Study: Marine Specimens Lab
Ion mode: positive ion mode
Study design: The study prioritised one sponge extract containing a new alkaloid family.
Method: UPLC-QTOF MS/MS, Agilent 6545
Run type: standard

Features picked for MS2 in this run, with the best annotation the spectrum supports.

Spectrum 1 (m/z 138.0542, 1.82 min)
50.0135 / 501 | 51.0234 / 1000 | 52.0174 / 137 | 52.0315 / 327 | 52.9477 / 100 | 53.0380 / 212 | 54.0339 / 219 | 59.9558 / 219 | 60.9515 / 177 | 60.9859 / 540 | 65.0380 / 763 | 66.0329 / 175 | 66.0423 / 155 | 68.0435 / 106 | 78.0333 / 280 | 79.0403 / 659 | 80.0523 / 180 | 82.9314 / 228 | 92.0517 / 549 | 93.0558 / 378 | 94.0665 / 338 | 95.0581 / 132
Composition C7H8NO2+; not identified further. Likely class: Pyridines and derivatives. (p = 1.00).
Peak formulas, by exact mass: 94.0665 C6H8N+ (CO2 lost); 78.0333 C5H4N+ (C2H4O2 lost); 66.0329 C4H4N+ (C3H4O2 lost); 65.0380 C5H5+ (C2H3NO2 lost); 54.0339 C3H4N+ (C4H4O2 lost); 53.0380 C4H5+ (C3H3NO2 lost); 51.0234 C4H3+ (C3H5NO2 lost)

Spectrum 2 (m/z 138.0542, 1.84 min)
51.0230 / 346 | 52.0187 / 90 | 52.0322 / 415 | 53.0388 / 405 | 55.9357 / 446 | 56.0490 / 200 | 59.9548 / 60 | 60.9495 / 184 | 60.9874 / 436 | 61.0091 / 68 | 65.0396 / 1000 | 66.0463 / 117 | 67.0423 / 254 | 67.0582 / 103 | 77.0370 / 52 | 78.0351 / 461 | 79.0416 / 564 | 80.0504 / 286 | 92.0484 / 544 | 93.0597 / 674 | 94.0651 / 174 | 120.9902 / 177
Composition C7H8NO2+; not identified further. Likely class: Pyridines and derivatives. (p = 1.00).
Peak formulas, by exact mass: 92.0484 C6H6N+ (CH2O2 lost); 80.0504 C5H6N+ (C2H2O2 lost); 78.0351 C5H4N+ (C2H4O2 lost); 77.0370 C6H5+ (CH3NO2 lost); 65.0396 C5H5+ (C2H3NO2 lost); 56.0490 C3H6N+ (C4H2O2 lost); 53.0388 C4H5+ (C3H3NO2 lost); 52.0187 C3H2N+ (C4H6O2 lost); 51.0230 C4H3+ (C3H5NO2 lost)

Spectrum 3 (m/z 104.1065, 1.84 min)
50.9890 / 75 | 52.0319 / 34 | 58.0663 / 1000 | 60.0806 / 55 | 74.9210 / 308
Composition C5H14NO+; not identified further. Likely class: Organonitrogen compounds. (p = 1.00).
Peak formulas, by exact mass: 60.0806 C3H10N+ (C2H4O lost); 58.0663 C3H8N+ (C2H6O lost)

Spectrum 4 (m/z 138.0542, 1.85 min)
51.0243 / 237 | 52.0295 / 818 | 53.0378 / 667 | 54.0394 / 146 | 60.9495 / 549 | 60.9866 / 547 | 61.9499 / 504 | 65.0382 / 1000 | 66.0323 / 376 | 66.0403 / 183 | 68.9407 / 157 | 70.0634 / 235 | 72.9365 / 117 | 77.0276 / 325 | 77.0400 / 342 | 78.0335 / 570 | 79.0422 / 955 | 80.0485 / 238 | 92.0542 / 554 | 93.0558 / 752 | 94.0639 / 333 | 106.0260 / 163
Composition C7H8NO2+; not identified further. Likely class: Pyridines and derivatives. (p = 1.00).
Peak formulas, by exact mass: 94.0639 C6H8N+ (CO2 lost); 78.0335 C5H4N+ (C2H4O2 lost); 66.0323 C4H4N+ (C3H4O2 lost); 65.0382 C5H5+ (C2H3NO2 lost); 53.0378 C4H5+ (C3H3NO2 lost); 51.0243 C4H3+ (C3H5NO2 lost)

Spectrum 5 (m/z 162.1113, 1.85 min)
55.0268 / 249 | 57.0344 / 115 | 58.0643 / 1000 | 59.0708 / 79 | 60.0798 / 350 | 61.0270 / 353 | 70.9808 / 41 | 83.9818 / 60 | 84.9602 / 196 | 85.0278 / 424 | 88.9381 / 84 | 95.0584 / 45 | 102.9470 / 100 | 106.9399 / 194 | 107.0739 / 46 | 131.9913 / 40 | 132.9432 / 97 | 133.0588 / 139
Composition C7H16NO3+; not identified further. (p = 0.99).
Peak formulas, by exact mass: 85.0278 C4H5O2+ (C3H11NO lost); 61.0270 C2H5O2+; 60.0798 C3H10N+; 58.0643 C3H8N+; 57.0344 C3H5O+

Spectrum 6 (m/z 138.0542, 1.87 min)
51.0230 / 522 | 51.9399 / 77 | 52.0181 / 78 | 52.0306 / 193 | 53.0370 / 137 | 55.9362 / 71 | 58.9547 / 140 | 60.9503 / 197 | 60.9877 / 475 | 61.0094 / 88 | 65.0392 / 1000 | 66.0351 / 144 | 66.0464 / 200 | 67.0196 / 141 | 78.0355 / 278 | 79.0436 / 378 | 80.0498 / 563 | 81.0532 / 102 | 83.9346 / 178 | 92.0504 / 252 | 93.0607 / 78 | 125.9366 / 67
Composition C7H8NO2+; not identified further. (p = 1.00).
Peak formulas, by exact mass: 92.0504 C6H6N+ (CH2O2 lost); 80.0498 C5H6N+ (C2H2O2 lost); 66.0351 C4H4N+ (C3H4O2 lost); 65.0392 C5H5+ (C2H3NO2 lost); 53.0370 C4H5+ (C3H3NO2 lost); 52.0181 C3H2N+ (C4H6O2 lost); 51.0230 C4H3+ (C3H5NO2 lost)

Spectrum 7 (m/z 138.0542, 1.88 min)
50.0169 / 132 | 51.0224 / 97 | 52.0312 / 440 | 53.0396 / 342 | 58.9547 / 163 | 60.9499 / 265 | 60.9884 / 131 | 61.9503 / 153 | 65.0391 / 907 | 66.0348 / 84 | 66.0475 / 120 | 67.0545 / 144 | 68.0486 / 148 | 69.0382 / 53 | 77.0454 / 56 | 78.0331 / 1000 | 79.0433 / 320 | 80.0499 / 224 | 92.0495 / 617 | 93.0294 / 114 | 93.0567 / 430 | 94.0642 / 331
Composition C7H8NO2+; not identified further. Likely class: Pyridines and derivatives. (p = 1.00).
Peak formulas, by exact mass: 94.0642 C6H8N+ (CO2 lost); 92.0495 C6H6N+ (CH2O2 lost); 80.0499 C5H6N+ (C2H2O2 lost); 78.0331 C5H4N+ (C2H4O2 lost); 68.0486 C4H6N+ (C3H2O2 lost); 67.0545 C5H7+ (C2HNO2 lost); 66.0348 C4H4N+ (C3H4O2 lost); 65.0391 C5H5+ (C2H3NO2 lost); 53.0396 C4H5+ (C3H3NO2 lost); 51.0224 C4H3+ (C3H5NO2 lost)

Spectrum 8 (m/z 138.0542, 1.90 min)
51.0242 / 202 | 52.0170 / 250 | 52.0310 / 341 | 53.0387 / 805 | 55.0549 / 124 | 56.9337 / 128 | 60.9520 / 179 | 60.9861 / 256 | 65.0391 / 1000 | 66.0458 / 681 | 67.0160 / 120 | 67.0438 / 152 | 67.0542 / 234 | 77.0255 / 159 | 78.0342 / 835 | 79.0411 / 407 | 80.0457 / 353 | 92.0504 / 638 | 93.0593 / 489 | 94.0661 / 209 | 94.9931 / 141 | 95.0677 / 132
Composition C7H8NO2+; not identified further. Likely class: Pyridines and derivatives. (p = 1.00).
Peak formulas, by exact mass: 94.0661 C6H8N+ (CO2 lost); 92.0504 C6H6N+ (CH2O2 lost); 78.0342 C5H4N+ (C2H4O2 lost); 67.0542 C5H7+ (C2HNO2 lost); 65.0391 C5H5+ (C2H3NO2 lost); 55.0549 C4H7+ (C3HNO2 lost); 53.0387 C4H5+ (C3H3NO2 lost); 52.0170 C3H2N+ (C4H6O2 lost); 51.0242 C4H3+ (C3H5NO2 lost)
